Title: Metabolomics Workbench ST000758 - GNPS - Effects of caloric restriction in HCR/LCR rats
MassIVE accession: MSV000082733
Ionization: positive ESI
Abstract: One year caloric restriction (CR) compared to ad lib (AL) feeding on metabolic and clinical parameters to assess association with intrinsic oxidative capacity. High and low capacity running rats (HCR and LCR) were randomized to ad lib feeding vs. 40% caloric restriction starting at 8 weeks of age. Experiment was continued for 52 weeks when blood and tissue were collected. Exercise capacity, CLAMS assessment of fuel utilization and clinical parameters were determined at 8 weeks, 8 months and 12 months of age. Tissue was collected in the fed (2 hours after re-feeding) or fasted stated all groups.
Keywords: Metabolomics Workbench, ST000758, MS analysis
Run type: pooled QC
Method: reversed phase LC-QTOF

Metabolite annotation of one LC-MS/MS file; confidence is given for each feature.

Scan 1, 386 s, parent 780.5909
184.073:55[C5H15NO4P+] 597.484:5[C32H70O7P+] 721.480:6 758.569:100 759.571:87
Call: Precursor ion composition C45H83NO7P+; no structure assigned.

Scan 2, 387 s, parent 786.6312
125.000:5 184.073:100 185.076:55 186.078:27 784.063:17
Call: No confident match or formula.

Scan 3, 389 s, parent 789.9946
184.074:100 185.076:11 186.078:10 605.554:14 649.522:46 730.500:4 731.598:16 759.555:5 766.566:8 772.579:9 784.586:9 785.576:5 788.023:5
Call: Unassigned.

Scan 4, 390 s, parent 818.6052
184.074:22[C5H15NO4P+] 185.077:2 635.502:1 731.609:1[C46H84O4P+] 760.569:1[C45H79NO6P+] 784.585:12 785.590:10 808.579:5 809.582:8 810.595:7 811.596:4 818.603:100[C48H85NO7P+ (precursor)]
Call: [M+H]+ of PC O-40:7, C48H84NO7P (rule-based lipid annotation).

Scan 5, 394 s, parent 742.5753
184.073:40[C5H15NO4P+] 502.328:3[C26H49NO6P+] 601.517:39[C39H69O4+] 740.193:3 742.568:100[C42H81NO7P+ (precursor)]
Call: ether phosphatidylcholine; PC O-34:3; C42H80NO7P; [M+H]+. Only the total of carbons and double bonds is known.

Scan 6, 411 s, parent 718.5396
184.073:26[C5H15NO4P+] 577.518:100[C37H69O4+]
Call: Composition C39H77NO8P+; not identified further. Likely class: Glycerophospholipids.

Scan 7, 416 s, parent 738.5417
203.182:1 280.299:2[C19H38N+] 361.275:25[C23H37O3+] 378.279:16 484.278:5 597.520:14 597.553:1 720.523:2 738.541:100[C42H77NO7P+ (precursor)]
Call: Likely formula C42H76NO7P ([M+H]+, ion C42H77NO7P+). Likely class: Glycerophospholipids.

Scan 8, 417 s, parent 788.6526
125.000:5[C2H6O4P+] 184.073:100[C5H15NO4P+] 185.076:55 186.078:28 786.071:16
Call: [M+H]+ of PC O-37:1, C45H90NO7P (rule-based lipid annotation).

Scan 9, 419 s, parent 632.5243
261.218:5 263.232:4 335.257:31[C21H35O3+] 337.274:48[C21H37O3+] 597.489:100[C39H65O4+] 615.498:83[C39H67O5+] 632.525:98[C39H70NO5+ (precursor)]
Call: Likely formula C39H66O5 ([M+NH4]+, ion C39H70NO5+).

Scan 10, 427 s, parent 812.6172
125.000:2[C2H6O4P+] 184.073:26[C5H15NO4P+] 524.371:2[C26H55NO7P+] 810.005:6 812.612:100[C46H87NO8P+ (precursor)]
Call: [M+H]+ of PC 38:3, C46H86NO8P (rule-based lipid annotation). Sum composition; the individual chains are not resolved.

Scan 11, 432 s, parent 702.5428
311.255:2 313.276:8[C22H35N+•] 339.289:35[C21H39O3+] 364.260:17[C18H39NO4P+] 390.284:4 392.295:3 462.292:2 561.525:13[C37H69O3+] 684.532:2 702.539:100[C39H77NO7P+ (precursor)]
Call: Level 3: C39H76NO7P | [M+H]+ | PE O-34:2 or isomer. Only the total of carbons and double bonds is known.

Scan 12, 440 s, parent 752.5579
203.178:4 294.315:4[C20H40N+] 307.300:4[C21H39O+] 361.274:77[C23H37O3+] 392.293:52[C20H43NO4P+] 484.282:9[C25H43NO6P+] 611.539:33[C41H71O3+] 734.545:4 752.556:100[C43H79NO7P+ (precursor)]
Call: [M+H]+ of PE O-38:5, C43H78NO7P.

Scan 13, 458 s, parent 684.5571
161.135:3 185.131:5 265.249:6 311.239:11 339.288:63[C21H39O3+] 385.279:4 411.308:6 439.216:4 439.358:7[C30H47O2+] 495.267:19 537.489:5[C34H65O4+] 551.341:14 607.375:7 611.405:12 649.522:79[C43H69O4+] 663.456:9 667.466:34 667.495:15 667.529:25[C43H71O5+] 684.561:100[C43H74NO5+ (precursor)]
Call: Likely formula C43H70O5 ([M+NH4]+, ion C43H74NO5+). Likely class: Glycerolipids.

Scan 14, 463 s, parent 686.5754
81.073:3 143.092:3 221.087:4 337.272:7 339.289:32[C21H39O3+] 387.293:27 387.343:4 389.305:12[C25H41O3+] 651.538:58[C43H71O4+] 669.537:32 669.561:25 686.574:100[C43H76NO5+ (precursor)]
Call: Composition C43H76NO5+; not identified further. Likely class: Glycerolipids.

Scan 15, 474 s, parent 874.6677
184.072:13[C9H12O4+•] 787.666:1 815.578:1 815.693:1 816.659:12[C50H91NO5P+] 874.666:100[C52H93NO7P+ (precursor)]
Call: Level 3: PC O-44:7 | C52H92NO7P | [M+H]+.

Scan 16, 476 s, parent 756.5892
184.072:3 322.343:2 335.332:4[C23H43O+] 337.273:34[C21H37O3+] 365.308:1 420.322:19[C22H47NO4P+] 460.283:2[C23H43NO6P+] 615.543:2 615.571:10[C41H75O3+] 615.598:2 754.208:3 756.591:100[C43H83NO7P+ (precursor)]
Call: Composition C43H83NO7P+; not identified further. Likely class: Glycerophospholipids.

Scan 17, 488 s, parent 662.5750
203.180:5[C15H23+] 269.227:10[C20H29+] 287.236:17[C20H31O+] 339.292:14[C24H37N+•] 341.306:93[C21H41O3+] 361.273:25[C23H37O3+] 627.534:100[C41H71O4+] 645.544:50[C41H73O5+] 645.568:21[C41H75NO4+•] 662.569:69[C41H76NO5+ (precursor)]
Call: Composition C41H76NO5+; not identified further. Likely class: Glycerolipids.

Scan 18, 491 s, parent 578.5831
107.052:5 149.062:6 163.113:1[C11H15O+] 266.283:23 312.326:11[C20H42NO+] 560.576:33[C38H74NO+] 578.588:100[C38H76NO2+ (precursor)]
Call: Composition C38H76NO2+; not identified further.
Ranked candidates for C38H75NO2 [M+H]+: N-[(E,2S,3R)-3-hydroxyoctadec-4-en-2-yl]icosanamide, CCCCCCCCCCCCCC=CC(O)C(C)NC(=O)CCCCCCCCCCCCCCCCCCC 30%; N-[(E,2R)-1-hydroxyoctadec-4-en-2-yl]icosanamide, CCCCCCCCCCCCCC=CCC(CO)NC(=O)CCCCCCCCCCCCCCCCCCC 5%; something else 65%

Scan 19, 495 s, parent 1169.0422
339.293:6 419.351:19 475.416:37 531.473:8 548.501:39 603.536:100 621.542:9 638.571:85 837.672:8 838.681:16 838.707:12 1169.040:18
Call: Unknown.

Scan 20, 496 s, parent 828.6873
184.073:13[C5H15NO4P+] 264.269:2[C18H34N+] 384.380:1 618.618:2[C41H80NO2+] 630.619:7[C42H80NO2+] 632.630:2 648.622:8 810.678:20[C48H93NO6P+] 815.696:1 816.721:1 826.013:1 828.685:100[C48H95NO7P+ (precursor)]
Call: Level 3: PC O-40:2 | C48H94NO7P | [M+H]+.

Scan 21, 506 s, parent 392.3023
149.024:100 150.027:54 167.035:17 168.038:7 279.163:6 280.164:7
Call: Unassigned.

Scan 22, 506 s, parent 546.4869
147.044:5[C9H7O2+] 165.055:13[C9H9O3+] 203.108:5[C13H15O2+] 221.117:17[C13H17O3+] 259.170:21[C17H23O2+] 473.398:10[C31H53O3+] 529.459:100[C35H61O3+] 546.483:7[C35H64NO3+ (precursor)]
Call: Composition C35H64NO3+; not identified further.
